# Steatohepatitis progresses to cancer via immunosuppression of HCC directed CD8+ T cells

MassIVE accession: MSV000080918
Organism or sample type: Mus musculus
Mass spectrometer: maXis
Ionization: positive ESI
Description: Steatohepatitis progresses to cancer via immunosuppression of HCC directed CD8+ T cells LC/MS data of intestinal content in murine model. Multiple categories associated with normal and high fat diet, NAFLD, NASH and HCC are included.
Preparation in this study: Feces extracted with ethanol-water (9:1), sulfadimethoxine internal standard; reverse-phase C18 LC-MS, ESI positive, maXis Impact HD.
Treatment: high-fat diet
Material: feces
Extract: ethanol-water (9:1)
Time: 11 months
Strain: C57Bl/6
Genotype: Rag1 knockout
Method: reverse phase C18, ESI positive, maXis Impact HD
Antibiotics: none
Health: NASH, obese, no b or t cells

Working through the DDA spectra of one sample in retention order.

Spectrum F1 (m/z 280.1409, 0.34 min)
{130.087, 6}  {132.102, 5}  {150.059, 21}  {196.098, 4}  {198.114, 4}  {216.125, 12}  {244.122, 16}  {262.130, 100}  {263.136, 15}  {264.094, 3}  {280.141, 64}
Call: Ion C11H22NO7+, likely [M+H]+ of C11H21NO7; structure open. Class: Carboxylic acids and derivatives.
Possible structures for C11H21NO7 [M+H]+ (probability): 0.23 N-(1-Deoxy-1-fructosyl)valine, CC(C)C(NCC1(O)OC(CO)C(O)C1O)C(=O)O; 0.12 CC(C)C(NCC(=O)C(O)C(O)C(O)CO)C(=O)O; 0.09 N-(1-deoxy-fructopyranos-1-yl)-valine betaine, CC(C)C(NCC1(O)OCC(O)C(O)C1O)C(=O)O; 0.07 CC(C)C(NC(C=O)C(O)C(O)C(O)CO)C(=O)O; 0.49 something else
Fragment ions: 130.087 C6H12NO2+; 132.102 C6H14NO2+; 196.098 C10H14NO3+ (loss of CH8O4); 216.125 C10H18NO4+ (loss of CH2O2 + H2O); 262.130 C11H20NO6+ (loss of H2O); 280.141 precursor

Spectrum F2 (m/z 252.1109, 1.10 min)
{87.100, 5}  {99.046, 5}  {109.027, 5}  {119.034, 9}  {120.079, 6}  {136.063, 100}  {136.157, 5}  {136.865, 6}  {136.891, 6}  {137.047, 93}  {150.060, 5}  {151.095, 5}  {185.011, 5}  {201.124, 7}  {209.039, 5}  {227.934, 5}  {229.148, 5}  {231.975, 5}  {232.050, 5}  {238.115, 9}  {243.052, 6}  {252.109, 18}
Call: Ion C10H14N5O3+, likely [M+H]+ of C10H13N5O3; structure open. Class: Imidazopyrimidines.
Possible structures for C10H13N5O3 [M+H]+ (probability): 0.07 Deoxyadenosine, Nc1ncnc2c1ncn2C1CC(O)C(CO)O1; 0.07 cordycepin, Nc1ncnc2c1ncn2C1OC(CO)CC1O; 0.06 Oxetanocin A, Nc1ncnc2c1ncn2C1OC(CO)C1CO; 0.05 5'-deoxyadenosine, CC1OC(n2cnc3c(N)ncnc32)C(O)C1O; 0.75 something else
Fragment ions: 136.063 C5H6N5+; 137.047 C5H5N4O+; 252.109 precursor

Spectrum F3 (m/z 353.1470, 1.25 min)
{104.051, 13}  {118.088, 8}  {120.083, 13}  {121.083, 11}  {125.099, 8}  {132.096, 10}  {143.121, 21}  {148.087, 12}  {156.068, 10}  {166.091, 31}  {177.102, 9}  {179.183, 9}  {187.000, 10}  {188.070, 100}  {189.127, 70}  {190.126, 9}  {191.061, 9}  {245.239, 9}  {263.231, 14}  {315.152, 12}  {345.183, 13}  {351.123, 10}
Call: Composition C18H22N2NaO4+; not identified further. Another ion of the same compound would help confirm this.
Fragment ions: 104.051 C7H6N+; 118.088 C5H12NO2+; 191.061 C13H7N2+

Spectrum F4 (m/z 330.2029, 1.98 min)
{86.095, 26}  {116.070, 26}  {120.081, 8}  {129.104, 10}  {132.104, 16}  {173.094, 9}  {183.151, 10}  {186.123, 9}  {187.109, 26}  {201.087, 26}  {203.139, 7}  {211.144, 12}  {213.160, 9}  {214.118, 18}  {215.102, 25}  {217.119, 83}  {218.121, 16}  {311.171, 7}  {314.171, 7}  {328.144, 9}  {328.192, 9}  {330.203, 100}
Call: Ion C15H28N3O5+, likely [M+H]+ of C15H27N3O5; structure open.
Possible structures for C15H27N3O5 [M+H]+ (probability): 0.20 Ile-Pro-Thr, CCC(C)C(N)C(=O)N1CCCC1C(=O)NC(C(=O)O)C(C)O; 0.06 Leu-Pro-Thr, CC(C)CC(N)C(=O)N1CCCC1C(=O)NC(C(=O)O)C(C)O; 0.03 Ile-Thr-Pro, CCC(C)C(N)C(=O)NC(C(=O)N1CCCC1C(=O)O)C(C)O; 0.71 something else
Fragment ions: 116.070 C5H10NO2+; 120.081 C8H10N+; 173.094 C7H13N2O3+; 183.151 C10H19N2O+; 187.109 C8H15N2O3+; 201.087 C8H13N2O4+; 203.139 C9H19N2O3+; 211.144 C11H19N2O2+; 213.160 C11H21N2O2+; 215.102 C9H15N2O4+; 217.119 C9H17N2O4+; 314.171 C14H24N3O5+ (loss of CH4); 330.203 precursor

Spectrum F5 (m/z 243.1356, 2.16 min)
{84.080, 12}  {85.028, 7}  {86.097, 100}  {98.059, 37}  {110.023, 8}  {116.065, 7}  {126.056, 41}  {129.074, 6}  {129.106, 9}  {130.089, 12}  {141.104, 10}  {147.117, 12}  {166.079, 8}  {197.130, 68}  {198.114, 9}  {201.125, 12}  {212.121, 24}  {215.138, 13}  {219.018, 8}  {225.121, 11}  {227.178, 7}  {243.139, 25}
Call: Composition C11H19N2O4+; not identified further.
Possible structures for C11H18N2O4 [M+H]+ (probability): 0.06 CC(C)C(NC(=O)C1CCCN1C=O)C(=O)O (in silico); 0.04 CC(C)C(NC=O)C(=O)N1CCCC1C(=O)O; 0.03 Pyroglutamylleucine, CC(C)CC(NC(=O)C1CCC(=O)N1)C(=O)O; 0.87 something else
Fragment ions: 84.080 C5H10N+; 85.028 C4H5O2+; 86.097 C5H12N+; 98.059 C5H8NO+; 110.023 C5H4NO2+; 126.056 C6H8NO2+; 141.104 C7H13N2O+; 197.130 C10H17N2O2+ (loss of CH2O2); 198.114 C10H16NO3+ (loss of CH3NO); 201.125 C9H17N2O3+ (loss of C2H2O)

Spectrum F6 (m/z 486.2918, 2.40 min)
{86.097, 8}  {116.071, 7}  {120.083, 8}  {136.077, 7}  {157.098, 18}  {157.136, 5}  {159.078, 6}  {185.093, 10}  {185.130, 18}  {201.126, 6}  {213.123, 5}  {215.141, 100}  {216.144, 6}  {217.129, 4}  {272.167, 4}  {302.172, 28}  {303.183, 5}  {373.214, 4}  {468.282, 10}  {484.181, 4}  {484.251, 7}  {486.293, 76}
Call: Ion C22H40N5O7+, likely [M+H]+ of C22H39N5O7; structure open. Class: Polypeptides.
Possible structures for C22H39N5O7 [M+H]+ (probability): 0.09 CC(C)CC(N)C(=O)NC(C)C(=O)NC(CO)C(=O)N1CCCC1C(=O)NC(C(=O)O)C(C)C (in silico); 0.03 CC(C)CC(NC(=O)C(C)N)C(=O)NC(CO)C(=O)N1CCCC1C(=O)NC(C(=O)O)C(C)C (in silico); 0.88 something else
Fragment ions: 86.097 C5H12N+; 116.071 C5H10NO2+; 120.083 C8H10N+; 136.077 C8H10NO+; 157.098 C7H13N2O2+; 159.078 C6H11N2O3+; 185.093 C8H13N2O3+; 185.130 C9H17N2O2+; 201.126 C9H17N2O3+; 215.141 C10H19N2O3+; 217.129 C8H17N4O3+; 302.172 C13H24N3O5+; 303.183 C15H27O6+; 373.214 C21H29N2O4+; 468.282 C22H38N5O6+ (loss of H2O); 486.293 precursor

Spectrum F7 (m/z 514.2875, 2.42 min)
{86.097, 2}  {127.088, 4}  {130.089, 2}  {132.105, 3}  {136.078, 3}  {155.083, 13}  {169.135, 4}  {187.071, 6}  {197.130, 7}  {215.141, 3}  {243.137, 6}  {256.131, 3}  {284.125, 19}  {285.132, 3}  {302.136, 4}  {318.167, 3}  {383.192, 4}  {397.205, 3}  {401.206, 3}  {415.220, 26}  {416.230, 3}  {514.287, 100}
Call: Ion C23H40N5O8+, likely [M+H]+ of C23H39N5O8; structure open.
Fragment ions: 86.097 C5H12N+; 127.088 C6H11N2O+; 155.083 C7H11N2O2+; 169.135 C9H17N2O+; 187.071 C7H11N2O4+; 197.130 C10H17N2O2+; 215.141 C10H19N2O3+; 243.137 C11H19N2O4+; 256.131 C11H18N3O4+; 284.125 C12H18N3O5+; 302.136 C12H20N3O6+; 318.167 C13H24N3O6+; 383.192 C17H27N4O6+; 415.220 C18H31N4O7+ (loss of C5H9NO); 514.287 precursor

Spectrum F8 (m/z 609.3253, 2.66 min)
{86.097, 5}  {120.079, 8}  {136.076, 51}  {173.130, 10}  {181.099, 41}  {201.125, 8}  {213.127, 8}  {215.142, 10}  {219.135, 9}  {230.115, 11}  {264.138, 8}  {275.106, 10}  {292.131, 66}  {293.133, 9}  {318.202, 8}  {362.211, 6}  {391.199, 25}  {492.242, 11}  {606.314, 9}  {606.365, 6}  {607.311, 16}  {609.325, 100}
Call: Ion C28H45N6O9+, likely [M+H]+ of C28H44N6O9; structure open. Class: Carboxylic acids and derivatives.
Possible structures for C28H44N6O9 [M+H]+ (probability): 0.09 CC(C)C(NC(=O)C(NC(=O)C(NC(=O)C(CCC(N)=O)NC(=O)C(N)Cc1ccc(O)cc1)C(C)C)C(C)O)C(=O)O (in silico); 0.03 CC(C)C(NC(=O)C(CCC(N)=O)NC(=O)C(N)Cc1ccc(O)cc1)C(=O)NC(C(=O)NC(C(=O)O)C(C)O)C(C)C (in silico); 0.88 something else
Fragment ions: 86.097 C5H12N+; 136.076 C8H10NO+; 173.130 C8H17N2O2+; 181.099 C9H13N2O2+; 201.125 C9H17N2O3+; 230.115 C9H16N3O4+; 292.131 C14H18N3O4+; 362.211 C19H28N3O4+; 609.325 precursor

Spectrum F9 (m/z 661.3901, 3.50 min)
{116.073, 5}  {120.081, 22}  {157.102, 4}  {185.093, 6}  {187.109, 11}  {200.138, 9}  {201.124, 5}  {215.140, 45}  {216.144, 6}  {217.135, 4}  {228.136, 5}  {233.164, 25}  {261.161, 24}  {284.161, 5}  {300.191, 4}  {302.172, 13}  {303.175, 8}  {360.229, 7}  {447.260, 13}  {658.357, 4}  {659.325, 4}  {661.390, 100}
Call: Ion C33H53N6O8+, likely [M+H]+ of C33H52N6O8; structure open. Class: Polypeptides.
Possible structures for C33H52N6O8 [M+H]+ (probability): 0.09 CC(C)CC(NC(=O)C(N)Cc1ccccc1)C(=O)NC(C(=O)NC(CO)C(=O)N1CCCC1C(=O)NC(C(=O)O)C(C)C)C(C)C (in silico); 0.05 CCC(C)C(NC(=O)C(N)Cc1ccccc1)C(=O)NC(C(=O)NC(CO)C(=O)N1CCCC1C(=O)NC(C(=O)O)C(C)C)C(C)C (in silico); 0.86 something else
Fragment ions: 120.081 C8H10N+; 157.102 C12H13+; 185.093 C8H13N2O3+; 187.109 C8H15N2O3+; 201.124 C9H17N2O3+; 215.140 C10H19N2O3+; 217.135 C13H17N2O+; 228.136 C10H18N3O3+; 261.161 C15H21N2O2+; 284.161 C13H22N3O4+; 302.172 C13H24N3O5+; 303.175 C22H23O+; 360.229 C20H30N3O3+; 661.390 precursor

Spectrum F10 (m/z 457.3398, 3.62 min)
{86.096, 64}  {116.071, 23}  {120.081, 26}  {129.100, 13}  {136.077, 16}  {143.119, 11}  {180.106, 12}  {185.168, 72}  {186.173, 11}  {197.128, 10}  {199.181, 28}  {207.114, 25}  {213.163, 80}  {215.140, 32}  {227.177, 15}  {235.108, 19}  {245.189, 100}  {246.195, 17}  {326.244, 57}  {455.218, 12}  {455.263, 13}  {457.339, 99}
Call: Ion C23H45N4O5+, likely [M+H]+ of C23H44N4O5; structure open.
Fragment ions: 86.096 C5H12N+; 116.071 C5H10NO2+; 120.081 C8H10N+; 136.077 C8H10NO+; 143.119 C7H15N2O+; 197.128 C10H17N2O2+; 199.181 C11H23N2O+; 207.114 C11H15N2O2+; 215.140 C10H19N2O3+; 227.177 C12H23N2O2+; 235.108 C12H15N2O3+; 245.189 C12H25N2O3+; 326.244 C17H32N3O3+; 457.339 precursor

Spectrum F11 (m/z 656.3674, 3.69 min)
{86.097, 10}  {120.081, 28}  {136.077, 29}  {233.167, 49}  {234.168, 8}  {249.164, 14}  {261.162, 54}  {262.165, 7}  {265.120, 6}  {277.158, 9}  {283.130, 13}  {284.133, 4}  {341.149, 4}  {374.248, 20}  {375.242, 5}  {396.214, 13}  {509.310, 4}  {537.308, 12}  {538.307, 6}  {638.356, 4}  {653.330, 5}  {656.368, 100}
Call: Ion C34H50N5O8+, likely [M+H]+ of C34H49N5O8; structure open.
Possible structures for C34H49N5O8 [M+H]+ (probability): 0.11 CC(C)CC(NC(=O)C(N)Cc1ccccc1)C(=O)NC(CC(C)C)C(=O)NC(Cc1ccc(O)cc1)C(=O)NC(C(=O)O)C(C)O (in silico); 0.89 something else
Fragment ions: 86.097 C5H12N+; 120.081 C8H10N+; 136.077 C8H10NO+; 233.167 C14H21N2O+; 249.164 C19H21+; 261.162 C15H21N2O2+; 265.120 C13H17N2O4+; 277.158 C15H21N2O3+; 283.130 C13H19N2O5+; 396.214 C19H30N3O6+; 509.310 C28H45O8+; 537.308 C30H41N4O5+; 538.307 C29H40N5O5+; 638.356 C34H48N5O7+ (loss of H2O); 656.368 precursor

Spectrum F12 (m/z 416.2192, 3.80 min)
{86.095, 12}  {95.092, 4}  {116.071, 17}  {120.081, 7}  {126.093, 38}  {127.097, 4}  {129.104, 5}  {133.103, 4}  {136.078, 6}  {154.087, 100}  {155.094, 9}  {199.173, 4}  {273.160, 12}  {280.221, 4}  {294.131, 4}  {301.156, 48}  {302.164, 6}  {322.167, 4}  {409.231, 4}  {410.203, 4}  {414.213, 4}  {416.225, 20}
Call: Ion C22H30N3O5+, likely [M+H]+ of C22H29N3O5; structure open.
Fragment ions: 86.095 C5H12N+; 116.071 C5H10NO2+; 120.081 C8H10N+; 126.093 C7H12NO+; 129.104 C6H13N2O+; 154.087 C8H12NO2+; 273.160 C16H21N2O2+; 301.156 C17H21N2O3+; 416.225 precursor

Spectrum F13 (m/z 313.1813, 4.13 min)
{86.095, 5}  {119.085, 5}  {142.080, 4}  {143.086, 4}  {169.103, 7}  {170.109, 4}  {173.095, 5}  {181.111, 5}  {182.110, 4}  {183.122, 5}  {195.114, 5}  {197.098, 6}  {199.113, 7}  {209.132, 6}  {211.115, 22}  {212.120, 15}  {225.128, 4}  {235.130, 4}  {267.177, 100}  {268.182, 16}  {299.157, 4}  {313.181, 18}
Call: Composition C20H25O3+; not identified further.
Fragment ions: 143.086 C11H11+; 169.103 C13H13+; 173.095 C12H13O+; 197.098 C14H13O+; 199.113 C14H15O+; 209.132 C16H17+; 267.177 C19H23O+ (loss of CH2O2); 313.181 precursor

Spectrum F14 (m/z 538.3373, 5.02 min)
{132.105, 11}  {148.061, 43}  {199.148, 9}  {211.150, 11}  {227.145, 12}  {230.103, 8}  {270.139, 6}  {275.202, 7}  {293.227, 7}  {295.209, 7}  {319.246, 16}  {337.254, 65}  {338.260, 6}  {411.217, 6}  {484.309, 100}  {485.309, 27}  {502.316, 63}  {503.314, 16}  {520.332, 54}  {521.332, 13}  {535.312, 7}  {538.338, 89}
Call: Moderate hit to Glu-CA, CC(CCC(=O)NC(CCC(=O)O)C(=O)O)C1CCC2C3C(O)CC4CC(O)CCC4(C)C3CC(O)C12C; C29H47NO8 as [M+H]+. The formula is firmer than the structure.
Fragment ions: 148.061 C5H10NO4+; 199.148 C15H19+; 211.150 C16H19+; 227.145 C16H19O+; 230.103 C10H16NO5+; 293.227 C22H29+; 295.209 C21H27O+; 484.309 C29H42NO5+ (loss of 3 H2O); 502.316 C29H44NO6+ (loss of 2 H2O); 538.338 precursor

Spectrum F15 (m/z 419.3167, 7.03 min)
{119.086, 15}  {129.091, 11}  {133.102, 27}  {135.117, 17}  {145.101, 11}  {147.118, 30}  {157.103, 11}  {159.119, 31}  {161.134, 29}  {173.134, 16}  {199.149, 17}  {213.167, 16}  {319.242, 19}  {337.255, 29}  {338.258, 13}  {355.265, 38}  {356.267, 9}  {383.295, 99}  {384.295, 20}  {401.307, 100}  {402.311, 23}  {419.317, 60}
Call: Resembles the [M+H]+ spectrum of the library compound (CC(CCC(=O)OCCCO)C1CCC2C3C(=O)CC4CC(O)CCC4(C)C3CCC12C, m/z 449.3262); the precursor differs by -CH2O. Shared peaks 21, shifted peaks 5. Likely C26H42O4, observed as [M+H]+. The formula is firmer than the structure.
Fragment ions: 119.086 C9H11+; 133.102 C10H13+; 135.117 C10H15+; 145.101 C11H13+; 147.118 C11H15+; 157.103 C12H13+; 159.119 C12H15+; 161.134 C12H17+; 173.134 C13H17+; 199.149 C15H19+; 319.242 C24H31+; 337.255 C24H33O+ (loss of C2H10O3); 355.265 C24H35O2+ (loss of C2H8O2); 383.295 C26H39O2+ (loss of 2 H2O); 401.307 C26H41O3+ (loss of H2O); 419.317 precursor

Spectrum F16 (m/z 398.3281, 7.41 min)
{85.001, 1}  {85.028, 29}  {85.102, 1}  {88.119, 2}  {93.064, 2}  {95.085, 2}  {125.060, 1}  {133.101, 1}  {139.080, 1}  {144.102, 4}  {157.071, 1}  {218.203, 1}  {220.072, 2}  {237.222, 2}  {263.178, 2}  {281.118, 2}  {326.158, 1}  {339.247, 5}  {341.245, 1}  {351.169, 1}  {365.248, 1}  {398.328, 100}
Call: Composition C23H44NO4+; not identified further. Class: Fatty Acyls.
Fragment ions: 85.028 C4H5O2+; 85.102 C6H13+; 95.085 C7H11+; 125.060 C7H9O2+; 133.101 C10H13+; 144.102 C7H14NO2+; 237.222 C16H29O+; 398.328 precursor

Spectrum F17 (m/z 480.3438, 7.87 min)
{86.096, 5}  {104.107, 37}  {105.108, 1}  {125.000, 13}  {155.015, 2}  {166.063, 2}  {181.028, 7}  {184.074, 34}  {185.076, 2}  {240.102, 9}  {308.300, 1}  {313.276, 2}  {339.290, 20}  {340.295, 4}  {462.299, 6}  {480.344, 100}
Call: Ion C24H51NO6P+, likely [M+H]+ of C24H50NO6P; structure open. Class: Glycerophospholipids.
Fragment ions: 86.096 C5H12N+; 104.107 C5H14NO+; 125.000 C2H6O4P+; 166.063 C5H13NO3P+; 184.074 C5H15NO4P+; 313.276 C19H37O3+; 339.290 C21H39O3+; 480.344 precursor

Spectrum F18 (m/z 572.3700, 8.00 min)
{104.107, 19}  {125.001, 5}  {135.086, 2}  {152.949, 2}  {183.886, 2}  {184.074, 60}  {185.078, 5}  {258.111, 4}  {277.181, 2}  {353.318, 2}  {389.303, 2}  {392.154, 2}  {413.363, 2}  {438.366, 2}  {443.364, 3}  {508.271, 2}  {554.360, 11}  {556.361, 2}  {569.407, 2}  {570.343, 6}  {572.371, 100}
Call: Lipid LPC 22:4 (C30H54NO7P, [M+H]+); chains and positions are not fixed.
Fragment ions: 104.107 C5H14NO+; 125.001 C2H6O4P+; 184.074 C5H15NO4P+; 258.111 C8H21NO6P+; 554.360 C30H53NO6P+ (loss of H2O); 572.371 precursor

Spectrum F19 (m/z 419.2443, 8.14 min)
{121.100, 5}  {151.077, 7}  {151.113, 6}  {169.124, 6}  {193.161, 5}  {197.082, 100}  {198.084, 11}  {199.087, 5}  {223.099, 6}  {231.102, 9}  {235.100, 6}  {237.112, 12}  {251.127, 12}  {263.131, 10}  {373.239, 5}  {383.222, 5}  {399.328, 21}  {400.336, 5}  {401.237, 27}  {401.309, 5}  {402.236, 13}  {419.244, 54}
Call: Composition C24H35O6+; not identified further. Class: Prenol lipids.
Fragment ions: 151.077 C9H11O2+; 151.113 C10H15O+; 169.124 C10H17O2+; 193.161 C13H21O+; 197.082 C10H13O4+; 223.099 C12H15O4+; 231.102 C14H15O3+; 237.112 C13H17O4+; 251.127 C14H19O4+; 263.131 C15H19O4+; 373.239 C23H33O4+ (loss of CH2O2); 383.222 C24H31O4+ (loss of 2 H2O); 401.237 C24H33O5+ (loss of H2O); 419.244 precursor

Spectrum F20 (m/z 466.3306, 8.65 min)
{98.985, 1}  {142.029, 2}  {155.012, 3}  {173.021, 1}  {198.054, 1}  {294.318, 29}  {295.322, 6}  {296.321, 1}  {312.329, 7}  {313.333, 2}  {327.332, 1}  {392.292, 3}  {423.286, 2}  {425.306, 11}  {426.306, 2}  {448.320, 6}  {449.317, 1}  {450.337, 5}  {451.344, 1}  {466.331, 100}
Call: Composition C23H49NO6P+; not identified further. Class: Glycerophospholipids.
Fragment ions: 98.985 H4O4P+; 155.012 C3H8O5P+; 294.318 C20H40N+; 312.329 C20H42NO+; 392.292 C20H43NO4P+ (loss of C3H6O2); 423.286 C21H44O6P+ (loss of C2H5N); 425.306 C21H46O6P+ (loss of C2H3N); 448.320 C23H47NO5P+ (loss of H2O); 466.331 precursor

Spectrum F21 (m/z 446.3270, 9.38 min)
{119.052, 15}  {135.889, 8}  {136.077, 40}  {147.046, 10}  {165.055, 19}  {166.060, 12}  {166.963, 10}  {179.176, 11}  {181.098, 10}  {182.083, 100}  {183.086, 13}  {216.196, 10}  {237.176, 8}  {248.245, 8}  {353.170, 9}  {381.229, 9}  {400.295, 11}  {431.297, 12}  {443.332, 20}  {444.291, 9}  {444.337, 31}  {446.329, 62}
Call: Composition C27H44NO4+; not identified further. Class: Carboxylic acids and derivatives.
Fragment ions: 136.077 C8H10NO+; 147.046 C9H7O2+; 165.055 C9H9O3+; 182.083 C9H12NO3+; 216.196 C12H26NO2+; 446.329 precursor

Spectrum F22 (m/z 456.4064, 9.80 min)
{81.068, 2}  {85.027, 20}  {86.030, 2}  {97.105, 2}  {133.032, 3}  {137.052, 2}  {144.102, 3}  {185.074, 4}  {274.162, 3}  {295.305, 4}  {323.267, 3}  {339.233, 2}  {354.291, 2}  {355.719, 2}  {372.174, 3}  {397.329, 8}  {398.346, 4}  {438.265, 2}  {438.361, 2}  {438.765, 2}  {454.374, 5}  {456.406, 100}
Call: Lipid: CAR 20:0 (C27H53NO4, [M+H]+). Branching and the place of the chain on the backbone are not determined.
Fragment ions: 144.102 C7H14NO2+; 456.406 precursor

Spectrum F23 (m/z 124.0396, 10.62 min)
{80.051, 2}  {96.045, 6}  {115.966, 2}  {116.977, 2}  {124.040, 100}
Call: Ion C6H6NO2+, likely [M+H]+ of C6H5NO2; structure open. Class: Pyridines and derivatives.
Possible structures for C6H5NO2 [M+H]+ (probability): 0.48 nicotinic acid, O=C(O)c1cccnc1; 0.12 Isonicotinic acid, O=C(O)c1ccncc1; 0.05 2-Hydroxy-4-imino-2,5-cyclohexadienone, NC1=CC(=O)C(=O)C=C1; 0.35 something else
Fragment ions: 80.051 C5H6N+ (loss of CO2); 96.045 C5H6NO+ (loss of CO); 124.040 precursor

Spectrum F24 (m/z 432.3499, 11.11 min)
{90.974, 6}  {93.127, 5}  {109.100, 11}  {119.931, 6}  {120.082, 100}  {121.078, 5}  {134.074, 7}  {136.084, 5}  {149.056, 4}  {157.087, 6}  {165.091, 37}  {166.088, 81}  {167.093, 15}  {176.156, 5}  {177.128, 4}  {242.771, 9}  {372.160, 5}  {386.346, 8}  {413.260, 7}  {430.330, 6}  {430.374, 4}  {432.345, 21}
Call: N-Stearoyl phenylalanine, CCCCCCCCCCCCCCCCCC(=O)NC(Cc1ccccc1)C(=O)O or a close isomer (C27H45NO3, [M+H]+). Class: Carboxylic acids and derivatives.
Possible structures for C27H45NO3 [M+H]+ (probability): 0.92 N-Stearoyl phenylalanine, CCCCCCCCCCCCCCCCCC(=O)NC(Cc1ccccc1)C(=O)O; 0.08 something else
Fragment ions: 109.100 C8H13+; 120.082 C8H10N+; 157.087 C8H13O3+; 165.091 C10H13O2+; 166.088 C9H12NO2+; 177.128 C12H17O+; 386.346 C26H44NO+ (loss of CH2O2); 432.345 precursor
